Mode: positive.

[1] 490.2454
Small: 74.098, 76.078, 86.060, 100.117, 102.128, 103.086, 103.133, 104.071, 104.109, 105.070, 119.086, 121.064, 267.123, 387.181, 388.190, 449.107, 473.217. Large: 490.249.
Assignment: Level 4: C27H37N3O3 | [M+K]+. It comes off at 0.6 min.
Peak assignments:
- 86.060 C4H8NO+
- 102.128 C6H16N+
- 103.086 C4H11N2O+
- 104.071 C4H10NO2+
- 105.070 C8H9+
- 119.086 C9H11+
- 121.064 C8H9O+
- 387.181 C23H28KN2O+
- 473.217 C27H34KN2O3+ (NH3 lost)
- 490.249 precursor

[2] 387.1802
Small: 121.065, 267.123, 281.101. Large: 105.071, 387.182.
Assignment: C22H27O6+; most likely C22H26O6 as [M+H]+. No structure assigned. It comes off at 0.6 min.
Peak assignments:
- 105.071 C8H9+
- 121.065 C8H9O+
- 267.123 C14H19O5+
- 281.101 C14H17O6+
- 387.182 precursor
Possible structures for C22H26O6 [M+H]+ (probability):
- Cc1ccc(C2OC3COC(c4ccc(C)cc4)OC3C(C(O)CO)O2)cc1: 51%
- Cc1ccc(C2OCC(C3OC(c4ccc(C)cc4)OC3C(O)CO)O2)cc1: 5%
- Cc1ccc(C2OCC(C(O)C(O)C3COC(c4ccc(C)cc4)O3)O2)cc1: 4%
- other: 40%

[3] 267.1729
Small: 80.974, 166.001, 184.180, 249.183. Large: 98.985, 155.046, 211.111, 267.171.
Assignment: [M+H]+ of C12H27O4P: Tributyl phosphate, CCCCOP(=O)(OCCCC)OCCCC. Class: Organic phosphoric acids and derivatives. It comes off at 1.1 min.
Peak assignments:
- 80.974 H2O3P+
- 98.985 H4O4P+
- 155.046 C4H12O4P+
- 211.111 C8H20O4P+ (C4H8 lost)
- 267.171 precursor
Possible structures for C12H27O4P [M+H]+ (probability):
- Tributyl phosphate, CCCCOP(=O)(OCCCC)OCCCC: 90%
- other: 10%

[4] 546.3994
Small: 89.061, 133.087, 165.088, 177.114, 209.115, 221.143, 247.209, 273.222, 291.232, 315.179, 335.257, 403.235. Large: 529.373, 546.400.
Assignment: C29H56NO8+; most likely C29H52O8 as [M+NH4]+. No structure assigned. Class: Benzene and substituted derivatives. It comes off at 1.5 min.
Peak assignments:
- 273.222 C19H29O+
- 291.232 C19H31O2+
- 315.179 C16H27O6+
- 403.235 C20H35O8+
- 529.373 C29H53O8+ (NH3 lost)
- 546.400 precursor
Possible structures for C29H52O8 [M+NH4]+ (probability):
- CCCCCCC(C)(C)c1ccc(OCCOCCOCCOCCOCCOCCOCCO)cc1: 31%
- CCCCCCCCCc1ccc(OCCOCCOCCOCCOCCOCCOCCO)cc1: 15%
- CCC(C)CCC(CC)c1ccc(OCCOCCOCCOCCOCCOCCOCCO)cc1: 5%
- CC(C)CCCCCCc1ccc(OCCOCCOCCOCCOCCOCCOCCO)cc1: 4%
- other: 45%

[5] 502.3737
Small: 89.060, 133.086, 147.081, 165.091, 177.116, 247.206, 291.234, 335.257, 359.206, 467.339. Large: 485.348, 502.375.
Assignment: C27H52NO7+; most likely C27H48O7 as [M+NH4]+. No structure assigned. Class: Benzene and substituted derivatives. It comes off at 1.5 min.
Peak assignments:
- 147.081 C10H11O+
- 165.091 C10H13O2+
- 247.206 C17H27O+
- 359.206 C18H31O7+
- 467.339 C27H47O6+ (H2O + NH3 lost)
- 485.348 C27H49O7+ (NH3 lost)
- 502.375 precursor
Possible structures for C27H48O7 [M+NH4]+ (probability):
- CCCCCCC(C)(C)c1ccc(OCCOCCOCCOCCOCCOCCO)cc1: 13%
- CCCCCCCCCc1ccc(OCCOCCOCCOCCOCCOCCO)cc1: 12%
- other: 75%

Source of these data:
Method: positive mode
Run type: standard
Material: lipid standards
Data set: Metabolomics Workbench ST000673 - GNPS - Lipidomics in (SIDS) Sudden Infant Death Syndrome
